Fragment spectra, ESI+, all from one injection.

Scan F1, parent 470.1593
345.0100 4
343.9960 4
319.0868 4
308.0933 6
273.0724 4
272.0617 3
271.0616 5
233.0586 7
179.0484 12 C5H11N2O3S+
163.0758 15 C10H11O2+
163.0244 4
162.0214 14
144.0102 3
132.0526 12
131.0491 100 C9H7O+
130.0504 4 C5H8NO3+
123.0434 10 C7H7O2+
104.0588 3
103.0540 10 C8H7+
ID: C20H28N3O8S+; most likely C20H27N3O8S as [M+H]+. No structure assigned. Confidence 0.96. RT = 226 s.
Ranked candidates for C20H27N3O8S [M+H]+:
  COc1cc(C=CCSCC(NC(=O)CCC(N)C(=O)O)C(=O)NCC(=O)O)ccc1O (23%)
  COc1cc(C=CCNC(CCC(=O)NC(CS)C(=O)NCC(=O)O)C(=O)O)ccc1O (in silico) (5%)
  other (72%)

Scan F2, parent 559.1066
559.1066 29 precursor
556.2985 4
542.0995 4
541.0981 16
516.1185 4
515.1190 16
499.1119 4
498.1058 19
497.1052 69 C23H22NaO11+
473.1102 4 C23H21O11+
456.1063 5
455.0901 7
381.0602 9 C20H13O8+
333.0321 4
311.0526 27 C15H12NaO6+
303.0140 7
294.0455 19
293.0427 100 C15H10NaO5+
277.0344 5 C13H9O7+
271.0597 14 C15H11O5+
226.0499 4
123.0433 5 C7H7O2+
ID: C24H24NaO14+; most likely C24H24O14 as [M+Na]+. No structure assigned. Confidence 0.95. RT = 227 s.
Ranked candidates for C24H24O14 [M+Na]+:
  O=C(O)CC(=O)OCC1OC(OC2=C(c3ccc(O)c(O)c3)OC3=CC(O)C=C(O)C3=C2)C(O)C(O)C1O (in silico) (13%)
  other (87%)

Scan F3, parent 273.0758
273.0733 5 precursor
271.0609 66
233.0302 3
215.0730 5
176.9835 4
174.9714 4
170.0690 3
169.0635 4
163.0378 4
158.9950 5
153.0699 4
147.0447 9 C9H7O2+
146.0718 3
145.0643 6 C10H9O+
141.0707 4 C11H9+
124.0481 9
123.0439 100 C7H7O2+
122.0331 4
121.0281 15 C7H5O2+
107.0541 4
98.9755 9
95.0491 5 C6H7O+
ID: Ion formula C15H13O5+; adduct and structure open. Confidence 0.96. RT = 228 s

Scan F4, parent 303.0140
303.0138 100 precursor
286.0061 6
285.0030 27
276.0233 5
275.0184 41 C13H7O7+
259.0240 5 C13H7O6+
258.0126 7
257.0079 43
247.0237 11 C12H7O6+
241.0134 5
231.0285 5 C12H7O5+
230.0146 2
229.0130 15
219.0308 2
217.0130 2
213.0168 4
201.0177 13
191.0353 2
175.0370 2
173.0230 4
137.0598 5
129.0318 2
ID: Ellagic acid, C14H6O8, [M+H]+, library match (level 2). SMILES O=c1oc2c(O)c(O)cc3c(=O)oc4c(O)c(O)cc1c4c23. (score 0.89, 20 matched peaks). RT = 231 s

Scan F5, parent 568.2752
343.1522 24
332.1550 13 C11H26NO10+
331.1548 25 C19H23O5+
313.1443 21 C19H21O4+
311.1365 13 C15H21NO6+•
295.1194 14
285.1130 18 C17H17O4+
233.0814 23 C13H13O4+
217.0889 19 C16H11N+•
207.1020 46 C12H15O3+
191.0705 55 C11H11O3+
189.0916 35 C12H13O2+
181.0858 73 C10H13O3+
179.0702 25 C10H11O3+
163.0747 44 C10H11O2+
162.0654 17
161.0586 33
151.0744 19
149.0595 100 C9H9O2+
137.0594 78 C8H9O2+
129.0533 31
85.0290 27 C4H5O2+
ID: C28H42NO11+; most likely C28H38O11 as [M+NH4]+. No structure assigned. Confidence 0.95. RT = 238 s

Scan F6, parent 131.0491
131.0486 4 precursor
105.0688 3
105.0456 25
104.0590 6
103.0541 100 C8H7+
102.0468 16 C8H6+•
95.0491 25
77.0390 71 C6H5+
ID: Ion formula C9H7O+; adduct and structure open. Confidence 1.00. RT = 240 s

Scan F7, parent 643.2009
335.0984 3
334.0979 18
333.0945 100 C15H18NaO7+
185.0420 30 C6H10NaO5+
171.0416 5 C9H8NaO2+
ID: Ion formula C30H36NaO14+; adduct and structure open. Confidence 1.00. RT = 240 s

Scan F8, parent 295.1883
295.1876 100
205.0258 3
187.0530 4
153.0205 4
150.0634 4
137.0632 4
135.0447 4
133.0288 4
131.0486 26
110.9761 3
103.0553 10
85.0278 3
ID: Unknown. RT = 245 s

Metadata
Source given for the study: food metagenome
Acquired on: maXis
Preparation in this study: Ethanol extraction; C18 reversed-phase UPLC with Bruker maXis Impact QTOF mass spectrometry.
Sample metadata: extract: ethanol; method: C18 RP-UPLC, Bruker maXis Impact QTOF; material: food
Data set: ONR - Human Diet - QTOF
Accession: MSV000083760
